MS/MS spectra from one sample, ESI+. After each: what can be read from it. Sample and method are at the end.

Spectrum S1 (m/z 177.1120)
>20%: m/z 89.0598 [C4H9O2+ loss of C4H8O2] / 119.0494
5-20%: m/z 58.0656 / 115.0066 / 128.9512 / 146.9607 / 167.1862 / 177.1125 [C8H17O4+ (precursor)]
Call: The ion is C8H17O4+. RT 0.5 min.

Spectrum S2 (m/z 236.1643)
>20%: m/z 218.1534 [C14H20NO+ loss of H2O] / 236.1643 [C14H22NO2+ (precursor)]
5-20%: m/z 64.0554 / 112.8724 / 142.9194 / 151.0253
<5%: m/z 55.0090
Call: The ion is C14H22NO2+. RT 2.8 min.

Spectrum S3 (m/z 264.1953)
>20%: m/z 246.1850 [C16H24NO+ loss of H2O] / 264.1955 [C16H26NO2+ (precursor)]
<5%: m/z 72.0960 / 217.1736 / 218.1898 [C15H24N+ loss of CH2O2] / 255.9847
Call: Ion C16H26NO2+, likely [M+H]+ of C16H25NO2; structure open. RT 3.4 min.
Ranked candidates for C16H25NO2 [M+H]+: Fawcettimine, CC1CC2CC(=O)C3CCCN4CCCC23C4(O)C1, p=0.28; Lycodoline, CC1CC2CC(=O)C3CCCN4CCCC2(O)C34C1, p=0.15; Flabelliformine (Clavatine), CC1CC2CC(=O)C3(O)CCCN4CCCC2C43C1, p=0.09; CC1CCC2(O)N3CCCC4C(=O)CC1C42CCC3, p=0.03; not listed, p=0.45

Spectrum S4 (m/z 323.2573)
>20%: m/z 323.2569 [C20H35O3+ (precursor)]
5-20%: m/z 52.0629 / 81.0700 [C6H9+] / 90.0952 / 95.0855 [C7H11+] / 98.1321 / 109.1008 [C8H13+] / 123.1163 [C9H15+] / 183.7779 / 284.2312
Call: The ion is C20H35O3+. RT 6.4 min.

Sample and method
MS platform: Q Exactive
Method: C18 positive mode Q Exactive
Run type: blank
Project: ONR Primary - Human-Plasma
Repository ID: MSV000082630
